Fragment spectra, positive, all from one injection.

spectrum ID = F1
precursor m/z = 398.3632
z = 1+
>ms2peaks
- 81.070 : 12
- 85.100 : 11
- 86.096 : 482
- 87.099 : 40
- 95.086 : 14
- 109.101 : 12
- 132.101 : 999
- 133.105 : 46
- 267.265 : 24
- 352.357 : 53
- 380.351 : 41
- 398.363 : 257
[M+H]+ of C24H47NO3; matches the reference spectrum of CC(C)CC(NC(=O)CCCCCCCCCCCCCCCCC)C(=O)O. Branching and double-bond position are not determined by this spectrum. Elutes at 486 s.
Assigned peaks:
- 81.070 C6H9+
- 85.100 C6H13+
- 86.096 C5H12N+
- 95.086 C7H11+
- 109.101 C8H13+
- 132.101 C6H14NO2+
- 398.363 precursor

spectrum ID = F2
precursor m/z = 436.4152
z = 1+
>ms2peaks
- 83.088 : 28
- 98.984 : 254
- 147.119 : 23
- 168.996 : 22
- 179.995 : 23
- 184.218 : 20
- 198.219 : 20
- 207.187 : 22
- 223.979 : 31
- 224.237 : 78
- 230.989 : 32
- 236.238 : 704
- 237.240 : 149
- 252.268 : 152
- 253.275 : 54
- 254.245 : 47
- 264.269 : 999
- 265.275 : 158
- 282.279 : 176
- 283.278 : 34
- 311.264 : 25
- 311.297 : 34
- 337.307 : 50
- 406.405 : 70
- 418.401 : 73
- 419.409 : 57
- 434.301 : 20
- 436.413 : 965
Ion formula C28H54NO2+; adduct and structure open. Likely class: Sphingolipids. (p = 1.00). Elutes at 499 s.
Assigned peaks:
- 224.237 C15H30N+
- 252.268 C17H34N+
- 264.269 C18H34N+
- 282.279 C18H36NO+
- 436.413 precursor

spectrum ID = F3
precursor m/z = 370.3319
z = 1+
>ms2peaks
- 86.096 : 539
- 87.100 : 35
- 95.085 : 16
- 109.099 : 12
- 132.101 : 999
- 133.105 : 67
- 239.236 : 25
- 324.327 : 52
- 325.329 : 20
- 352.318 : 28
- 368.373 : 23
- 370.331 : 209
C22H44NO3+; most likely C22H43NO3 as [M+H]+. No structure assigned. Likely class: Carboxylic acids and derivatives. (p = 0.98). Elutes at 454 s.
Assigned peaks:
- 86.096 C5H12N+
- 132.101 C6H14NO2+
- 370.331 precursor
Ranked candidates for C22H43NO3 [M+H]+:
- Leu-C16:0, CCCCCCCCCCCCCCCC(=O)NC(CC(C)C)C(=O)O, p=0.30
- N-Palmitoyl isoleucine, CCCCCCCCCCCCCCCC(=O)NC(C(=O)O)C(C)CC, p=0.09
- not listed, p=0.61

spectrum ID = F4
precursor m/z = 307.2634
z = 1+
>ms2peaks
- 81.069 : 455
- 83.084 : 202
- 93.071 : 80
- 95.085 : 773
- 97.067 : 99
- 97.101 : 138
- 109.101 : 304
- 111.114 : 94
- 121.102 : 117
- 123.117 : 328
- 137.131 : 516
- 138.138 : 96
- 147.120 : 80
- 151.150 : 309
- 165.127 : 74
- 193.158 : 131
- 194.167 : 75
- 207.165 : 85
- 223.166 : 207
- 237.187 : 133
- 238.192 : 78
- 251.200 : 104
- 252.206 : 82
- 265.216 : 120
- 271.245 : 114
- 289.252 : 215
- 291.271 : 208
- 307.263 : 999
Ion formula C20H35O2+; adduct and structure open. (p = 1.00). Elutes at 456 s.
Assigned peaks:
- 81.069 C6H9+
- 93.071 C7H9+
- 95.085 C7H11+
- 97.101 C7H13+
- 109.101 C8H13+
- 121.102 C9H13+
- 123.117 C9H15+
- 137.131 C10H17+
- 165.127 C11H17O+
- 193.158 C13H21O+
- 251.200 C16H27O2+ (loss of C4H8)
- 265.216 C17H29O2+ (loss of C3H6)
- 289.252 C20H33O+ (loss of H2O)
- 307.263 precursor

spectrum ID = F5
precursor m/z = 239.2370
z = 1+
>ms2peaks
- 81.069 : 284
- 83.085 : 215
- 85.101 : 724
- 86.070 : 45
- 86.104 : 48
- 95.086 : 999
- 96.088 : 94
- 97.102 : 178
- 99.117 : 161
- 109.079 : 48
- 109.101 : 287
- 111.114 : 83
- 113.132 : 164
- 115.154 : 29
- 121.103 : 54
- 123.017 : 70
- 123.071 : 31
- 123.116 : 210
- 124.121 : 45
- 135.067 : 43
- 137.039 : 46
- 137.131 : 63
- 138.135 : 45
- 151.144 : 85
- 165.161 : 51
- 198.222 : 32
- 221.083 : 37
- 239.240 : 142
Ion formula C16H31O+; adduct and structure open. Likely class: Fatty Acyls. (p = 1.00). Elutes at 460 s.
Assigned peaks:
- 81.069 C6H9+
- 83.085 C6H11+
- 85.101 C6H13+
- 95.086 C7H11+
- 99.117 C7H15+
- 109.101 C8H13+
- 113.132 C8H17+
- 123.116 C9H15+

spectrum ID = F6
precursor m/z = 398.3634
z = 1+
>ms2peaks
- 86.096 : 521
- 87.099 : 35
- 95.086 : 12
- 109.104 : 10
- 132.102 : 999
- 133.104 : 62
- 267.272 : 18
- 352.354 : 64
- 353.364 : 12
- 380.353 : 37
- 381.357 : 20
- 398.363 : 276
Level 2: C24H47NO3 | [M+H]+ | C(CCCCCCCCCCCCC)CCCC(=O)NC(CC(C)C)C(=O)O Chain isomers are possible. Elutes at 487 s.
Assigned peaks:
- 86.096 C5H12N+
- 95.086 C7H11+
- 132.102 C6H14NO2+
- 398.363 precursor

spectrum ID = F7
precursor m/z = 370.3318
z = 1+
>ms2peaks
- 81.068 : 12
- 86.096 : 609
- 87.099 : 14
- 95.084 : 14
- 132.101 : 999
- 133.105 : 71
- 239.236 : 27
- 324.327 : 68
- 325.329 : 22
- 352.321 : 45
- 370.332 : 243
C22H44NO3+; most likely C22H43NO3 as [M+H]+. No structure assigned. Likely class: Carboxylic acids and derivatives. (p = 0.98). Elutes at 455 s.
Assigned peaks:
- 86.096 C5H12N+
- 132.101 C6H14NO2+
- 370.332 precursor
Ranked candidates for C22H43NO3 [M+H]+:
- Leu-C16:0, CCCCCCCCCCCCCCCC(=O)NC(CC(C)C)C(=O)O, p=0.30
- N-Palmitoyl isoleucine, CCCCCCCCCCCCCCCC(=O)NC(C(=O)O)C(C)CC, p=0.09
- not listed, p=0.61

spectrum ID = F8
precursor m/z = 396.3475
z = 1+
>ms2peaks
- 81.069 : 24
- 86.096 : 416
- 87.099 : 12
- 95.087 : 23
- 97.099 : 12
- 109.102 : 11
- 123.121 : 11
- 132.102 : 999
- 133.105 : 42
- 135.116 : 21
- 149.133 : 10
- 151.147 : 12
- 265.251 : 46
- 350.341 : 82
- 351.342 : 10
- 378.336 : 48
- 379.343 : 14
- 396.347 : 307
[M+H]+ of FA 18:1 amide of leucine, C24H45NO3; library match, given at the level the spectrum supports. Class: N-acyl amide. Elutes at 462 s.
Assigned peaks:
- 81.069 C6H9+
- 86.096 C5H12N+
- 109.102 C8H13+
- 132.102 C6H14NO2+
- 135.116 C10H15+
- 149.133 C11H17+
- 151.147 C11H19+
- 265.251 C18H33O+
- 350.341 C23H44NO+ (loss of CH2O2)
- 396.347 precursor

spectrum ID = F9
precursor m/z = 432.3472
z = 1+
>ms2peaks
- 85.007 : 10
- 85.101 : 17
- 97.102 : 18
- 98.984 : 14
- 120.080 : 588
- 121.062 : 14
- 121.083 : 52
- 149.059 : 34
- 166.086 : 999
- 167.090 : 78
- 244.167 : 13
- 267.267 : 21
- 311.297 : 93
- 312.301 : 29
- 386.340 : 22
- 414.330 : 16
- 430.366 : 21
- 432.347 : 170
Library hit: CCCCCCCCCCCCCCCCCC(=O)NC(Cc1ccccc1)C(=O)O; C27H45NO3; [M+H]+. The spectrum does not place double bonds or branches. Elutes at 484 s.
Assigned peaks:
- 85.101 C6H13+
- 120.080 C8H10N+
- 149.059 C9H9O2+
- 166.086 C9H12NO2+
- 432.347 precursor

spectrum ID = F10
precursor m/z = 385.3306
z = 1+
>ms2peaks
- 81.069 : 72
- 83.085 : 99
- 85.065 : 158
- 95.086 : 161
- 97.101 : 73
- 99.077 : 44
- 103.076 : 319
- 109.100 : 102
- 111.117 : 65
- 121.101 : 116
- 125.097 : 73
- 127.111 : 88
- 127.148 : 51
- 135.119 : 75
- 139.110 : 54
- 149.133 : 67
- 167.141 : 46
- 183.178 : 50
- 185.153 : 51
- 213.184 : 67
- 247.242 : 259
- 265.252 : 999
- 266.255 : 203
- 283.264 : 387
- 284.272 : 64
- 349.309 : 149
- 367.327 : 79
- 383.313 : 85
C23H45O4+; most likely C23H44O4 as [M+H]+. No structure assigned. Likely class: Fatty Acyls. (p = 0.95). Elutes at 485 s.
Assigned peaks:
- 81.069 C6H9+
- 83.085 C6H11+
- 85.065 C5H9O+
- 95.086 C7H11+
- 97.101 C7H13+
- 103.076 C5H11O2+
- 109.100 C8H13+
- 111.117 C8H15+
- 121.101 C9H13+
- 127.111 C8H15O+
- 127.148 C9H19+
- 139.110 C9H15O+
- 149.133 C11H17+
- 185.153 C11H21O2+
- 213.184 C13H25O2+
- 265.252 C18H33O+
- 349.309 C23H41O2+ (loss of 2 H2O)
Ranked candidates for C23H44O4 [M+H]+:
- 9-pentanoyloxyoctadecanoic acid, CCCCCCCCCC(CCCCCCCC(=O)O)OC(=O)CCCC, p=0.20
- 12-pentanoyloxyoctadecanoic acid, CCCCCCC(CCCCCCCCCCC(=O)O)OC(=O)CCCC, p=0.08
- 12-(3-methylbutanoyloxy)octadecanoic acid, CCCCCCC(CCCCCCCCCCC(=O)O)OC(=O)CC(C)C, p=0.05
- 12-(oxan-2-yloxy)octadecanoic acid, CCCCCCC(CCCCCCCCCCC(=O)O)OC1CCCCO1, p=0.04
- not listed, p=0.63

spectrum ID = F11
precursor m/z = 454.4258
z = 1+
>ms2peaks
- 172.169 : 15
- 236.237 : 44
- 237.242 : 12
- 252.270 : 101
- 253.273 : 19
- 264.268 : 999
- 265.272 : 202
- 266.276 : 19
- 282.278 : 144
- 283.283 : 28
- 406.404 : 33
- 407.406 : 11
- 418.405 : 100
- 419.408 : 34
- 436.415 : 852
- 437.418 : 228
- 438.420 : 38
[M+H]+ of Cer 28:1;O2, C28H55NO3 (rule-based lipid annotation). Elutes at 501 s.
Assigned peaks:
- 236.237 C16H30N+
- 264.268 C18H34N+
- 282.278 C18H36NO+
- 436.415 C28H54NO2+ (loss of H2O)

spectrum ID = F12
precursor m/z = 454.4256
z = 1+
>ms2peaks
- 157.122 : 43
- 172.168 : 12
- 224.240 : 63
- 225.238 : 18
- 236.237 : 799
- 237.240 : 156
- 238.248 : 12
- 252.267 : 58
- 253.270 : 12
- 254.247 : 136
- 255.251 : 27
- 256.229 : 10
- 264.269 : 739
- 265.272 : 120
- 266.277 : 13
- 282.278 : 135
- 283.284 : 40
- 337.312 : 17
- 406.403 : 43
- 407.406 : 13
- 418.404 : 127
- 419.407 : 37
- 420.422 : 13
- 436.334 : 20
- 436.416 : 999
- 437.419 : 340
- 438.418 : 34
ceramide; Cer 28:1;O2; C28H55NO3; [M+H]+. Sum composition; the individual chains are not resolved. Elutes at 499 s.
Assigned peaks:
- 157.122 C9H17O2+
- 236.237 C16H30N+
- 254.247 C16H32NO+
- 282.278 C18H36NO+
- 406.403 C27H52NO+ (loss of CH4O2)
- 418.404 C28H52NO+ (loss of 2 H2O)

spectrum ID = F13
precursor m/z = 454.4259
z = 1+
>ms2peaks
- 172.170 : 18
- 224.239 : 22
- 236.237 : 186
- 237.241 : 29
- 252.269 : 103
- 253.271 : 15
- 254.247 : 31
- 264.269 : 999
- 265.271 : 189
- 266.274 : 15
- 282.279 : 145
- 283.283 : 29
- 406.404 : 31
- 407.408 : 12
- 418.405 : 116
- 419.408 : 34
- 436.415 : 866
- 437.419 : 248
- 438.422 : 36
[M+H]+ of Cer 28:1;O2, C28H55NO3 (rule-based lipid annotation). Only the total of carbons and double bonds is known. Elutes at 500 s.
Assigned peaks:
- 236.237 C16H30N+
- 282.279 C18H36NO+

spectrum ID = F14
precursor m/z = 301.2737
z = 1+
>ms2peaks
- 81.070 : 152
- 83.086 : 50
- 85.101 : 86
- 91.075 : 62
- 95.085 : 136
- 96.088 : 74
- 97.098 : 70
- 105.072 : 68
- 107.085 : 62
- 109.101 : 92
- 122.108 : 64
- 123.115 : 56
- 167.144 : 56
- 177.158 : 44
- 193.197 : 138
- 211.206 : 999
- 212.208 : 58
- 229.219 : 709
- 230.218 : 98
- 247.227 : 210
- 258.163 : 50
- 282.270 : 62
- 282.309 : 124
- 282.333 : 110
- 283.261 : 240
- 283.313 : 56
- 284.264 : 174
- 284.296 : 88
C18H37O3+; most likely C18H36O3 as [M+H]+. No structure assigned. Likely class: Fatty Acyls. (p = 0.92). Elutes at 455 s.
Assigned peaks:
- 81.070 C6H9+
- 83.086 C6H11+
- 85.101 C6H13+
- 91.075 C4H11O2+
- 95.085 C7H11+
- 107.085 C8H11+
- 109.101 C8H13+
- 211.206 C14H27O+ (loss of C4H10O2)
- 247.227 C14H31O3+ (loss of C4H6)

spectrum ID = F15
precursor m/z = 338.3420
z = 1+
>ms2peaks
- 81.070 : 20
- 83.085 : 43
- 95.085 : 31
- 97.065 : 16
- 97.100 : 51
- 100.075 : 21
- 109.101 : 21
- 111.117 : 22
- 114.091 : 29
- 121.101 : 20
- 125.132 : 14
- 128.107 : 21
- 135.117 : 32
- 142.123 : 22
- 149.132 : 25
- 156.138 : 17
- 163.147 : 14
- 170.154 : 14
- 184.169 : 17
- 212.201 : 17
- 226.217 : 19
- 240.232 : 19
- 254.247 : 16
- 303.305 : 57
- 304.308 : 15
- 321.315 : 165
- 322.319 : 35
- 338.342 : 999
FA 22:1 amide, C22H43NO, [M+H]+ (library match). (fatty acid amide). Elutes at 506 s.
Assigned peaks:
- 81.070 C6H9+
- 83.085 C6H11+
- 95.085 C7H11+
- 97.065 C6H9O+
- 97.100 C7H13+
- 100.075 C5H10NO+
- 109.101 C8H13+
- 111.117 C8H15+
- 114.091 C6H12NO+
- 121.101 C9H13+
- 125.132 C9H17+
- 128.107 C7H14NO+
- 135.117 C10H15+
- 149.132 C11H17+
- 156.138 C9H18NO+
- 163.147 C12H19+
- 170.154 C10H20NO+
- 184.169 C11H22NO+
- 212.201 C13H26NO+
- 226.217 C14H28NO+
- 240.232 C15H30NO+ (loss of C7H14)
- 254.247 C16H32NO+ (loss of C6H12)
- 303.305 C22H39+ (loss of H2O + NH3)
- 321.315 C22H41O+ (loss of NH3)
- 338.342 precursor

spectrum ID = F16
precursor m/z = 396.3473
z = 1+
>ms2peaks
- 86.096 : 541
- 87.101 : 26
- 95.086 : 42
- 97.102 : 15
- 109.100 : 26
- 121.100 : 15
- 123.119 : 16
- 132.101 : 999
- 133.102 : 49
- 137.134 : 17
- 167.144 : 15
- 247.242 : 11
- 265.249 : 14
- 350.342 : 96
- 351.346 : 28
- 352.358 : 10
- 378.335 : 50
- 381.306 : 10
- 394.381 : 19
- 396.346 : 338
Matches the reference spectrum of FA 18:1 amide of leucine: C24H45NO3, ion [M+H]+. Double-bond position and branching are not determined. Belongs to N-acyl amide. Elutes at 462 s.
Assigned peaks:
- 86.096 C5H12N+
- 95.086 C7H11+
- 109.100 C8H13+
- 121.100 C9H13+
- 132.101 C6H14NO2+
- 247.242 C18H31+
- 396.346 precursor

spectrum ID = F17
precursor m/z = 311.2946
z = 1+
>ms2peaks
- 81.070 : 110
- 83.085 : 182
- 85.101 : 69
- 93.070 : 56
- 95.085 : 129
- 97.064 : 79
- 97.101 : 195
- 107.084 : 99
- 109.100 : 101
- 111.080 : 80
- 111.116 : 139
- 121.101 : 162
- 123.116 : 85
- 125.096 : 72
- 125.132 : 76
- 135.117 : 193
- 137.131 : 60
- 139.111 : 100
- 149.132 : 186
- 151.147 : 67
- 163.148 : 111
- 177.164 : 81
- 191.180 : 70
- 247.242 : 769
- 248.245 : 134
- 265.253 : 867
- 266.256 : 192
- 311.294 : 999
C20H39O2+; most likely C20H38O2 as [M+H]+. No structure assigned. Likely class: Fatty Acyls. (p = 0.98). Elutes at 461 s.
Assigned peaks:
- 81.070 C6H9+
- 83.085 C6H11+
- 85.101 C6H13+
- 93.070 C7H9+
- 95.085 C7H11+
- 97.064 C6H9O+
- 97.101 C7H13+
- 107.084 C8H11+
- 109.100 C8H13+
- 111.080 C7H11O+
- 111.116 C8H15+
- 121.101 C9H13+
- 123.116 C9H15+
- 125.096 C8H13O+
- 125.132 C9H17+
- 135.117 C10H15+
- 137.131 C10H17+
- 139.111 C9H15O+
- 149.132 C11H17+
- 151.147 C11H19+
- 163.148 C12H19+
- 247.242 C18H31+ (loss of C2H8O2)
- 265.253 C18H33O+ (loss of C2H6O)
- 311.294 precursor

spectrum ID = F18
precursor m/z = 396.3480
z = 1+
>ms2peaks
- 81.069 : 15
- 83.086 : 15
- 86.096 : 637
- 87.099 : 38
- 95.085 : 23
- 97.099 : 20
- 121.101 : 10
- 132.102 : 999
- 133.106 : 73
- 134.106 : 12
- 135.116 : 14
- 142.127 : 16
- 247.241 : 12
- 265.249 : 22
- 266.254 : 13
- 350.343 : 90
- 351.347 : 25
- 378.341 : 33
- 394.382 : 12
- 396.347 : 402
FA 18:1 amide of leucine, C24H45NO3, [M+H]+ (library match). Double-bond position and branching are not determined. (N-acyl amide). Elutes at 461 s.
Assigned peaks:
- 81.069 C6H9+
- 83.086 C6H11+
- 86.096 C5H12N+
- 95.085 C7H11+
- 121.101 C9H13+
- 132.102 C6H14NO2+
- 135.116 C10H15+
- 247.241 C18H31+
- 396.347 precursor

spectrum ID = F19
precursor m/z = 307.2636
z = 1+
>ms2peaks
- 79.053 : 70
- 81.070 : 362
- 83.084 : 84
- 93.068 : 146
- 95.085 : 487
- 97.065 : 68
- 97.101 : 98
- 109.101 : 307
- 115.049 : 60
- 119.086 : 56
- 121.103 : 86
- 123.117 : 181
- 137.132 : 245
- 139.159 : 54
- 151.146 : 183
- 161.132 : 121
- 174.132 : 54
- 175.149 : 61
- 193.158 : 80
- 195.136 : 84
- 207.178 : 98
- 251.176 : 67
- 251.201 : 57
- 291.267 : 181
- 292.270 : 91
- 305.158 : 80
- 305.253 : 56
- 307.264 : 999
Ion formula C20H35O2+; adduct and structure open. (p = 1.00). Elutes at 452 s.
Assigned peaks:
- 79.053 C6H7+
- 81.070 C6H9+
- 95.085 C7H11+
- 97.065 C6H9O+
- 97.101 C7H13+
- 109.101 C8H13+
- 119.086 C9H11+
- 123.117 C9H15+
- 137.132 C10H17+
- 161.132 C12H17+
- 193.158 C13H21O+
- 195.136 C12H19O2+
- 251.201 C16H27O2+ (loss of C4H8)
- 307.264 precursor

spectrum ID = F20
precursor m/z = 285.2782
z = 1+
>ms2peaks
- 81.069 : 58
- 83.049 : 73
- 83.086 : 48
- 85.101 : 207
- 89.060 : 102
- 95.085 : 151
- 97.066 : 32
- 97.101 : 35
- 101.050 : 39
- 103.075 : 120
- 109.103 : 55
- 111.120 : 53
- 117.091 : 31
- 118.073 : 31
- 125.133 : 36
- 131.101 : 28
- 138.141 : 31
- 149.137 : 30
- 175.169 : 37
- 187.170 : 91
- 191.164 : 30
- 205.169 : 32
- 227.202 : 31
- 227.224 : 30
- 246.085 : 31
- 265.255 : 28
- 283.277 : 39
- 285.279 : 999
Ion formula C18H37O2+; adduct and structure open. Likely class: Fatty Acyls. (p = 0.96). Elutes at 492 s.
Assigned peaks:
- 81.069 C6H9+
- 83.049 C5H7O+
- 83.086 C6H11+
- 85.101 C6H13+
- 95.085 C7H11+
- 97.101 C7H13+
- 103.075 C5H11O2+
- 117.091 C6H13O2+
- 125.133 C9H17+
- 175.169 C10H23O2+

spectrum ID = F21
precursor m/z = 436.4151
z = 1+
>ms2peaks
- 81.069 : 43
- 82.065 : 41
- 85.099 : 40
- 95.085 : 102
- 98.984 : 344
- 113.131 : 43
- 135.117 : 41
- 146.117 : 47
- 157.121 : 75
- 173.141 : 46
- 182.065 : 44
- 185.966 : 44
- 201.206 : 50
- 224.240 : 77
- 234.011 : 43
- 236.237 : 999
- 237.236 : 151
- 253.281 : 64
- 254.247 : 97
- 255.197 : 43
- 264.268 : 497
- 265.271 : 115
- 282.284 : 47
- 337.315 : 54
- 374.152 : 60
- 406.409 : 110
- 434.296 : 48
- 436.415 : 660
Tentative composition C28H54NO2+. (p = 0.80). Elutes at 499 s.
Assigned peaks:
- 81.069 C6H9+
- 82.065 C5H8N+
- 95.085 C7H11+
- 135.117 C10H15+
- 146.117 C7H16NO2+
- 157.121 C9H17O2+
- 236.237 C16H30N+
- 254.247 C16H32NO+
- 264.268 C18H34N+
- 436.415 precursor

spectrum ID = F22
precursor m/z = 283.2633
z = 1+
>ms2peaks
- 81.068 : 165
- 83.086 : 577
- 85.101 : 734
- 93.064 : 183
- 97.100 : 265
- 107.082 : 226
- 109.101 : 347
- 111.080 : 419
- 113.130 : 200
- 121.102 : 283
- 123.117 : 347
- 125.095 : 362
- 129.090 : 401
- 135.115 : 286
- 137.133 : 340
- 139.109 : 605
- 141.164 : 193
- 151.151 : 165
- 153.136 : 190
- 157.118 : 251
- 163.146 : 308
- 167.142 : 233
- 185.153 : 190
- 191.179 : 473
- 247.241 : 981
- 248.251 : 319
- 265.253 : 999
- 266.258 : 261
Ion formula C18H35O2+; adduct and structure open. (p = 1.00). Elutes at 471 s.
Assigned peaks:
- 83.086 C6H11+
- 85.101 C6H13+
- 97.100 C7H13+
- 109.101 C8H13+
- 111.080 C7H11O+
- 121.102 C9H13+
- 123.117 C9H15+
- 129.090 C7H13O2+
- 141.164 C10H21+
- 185.153 C11H21O2+ (loss of C7H14)
- 247.241 C18H31+ (loss of 2 H2O)
- 265.253 C18H33O+ (loss of H2O)

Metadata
Source: Homo sapiens
Instrument: maXis
Study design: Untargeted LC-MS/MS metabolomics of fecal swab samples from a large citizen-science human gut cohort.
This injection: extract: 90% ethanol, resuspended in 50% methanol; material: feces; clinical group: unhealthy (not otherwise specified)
Title: AmericanGut3K dataset
Tags: Fecal
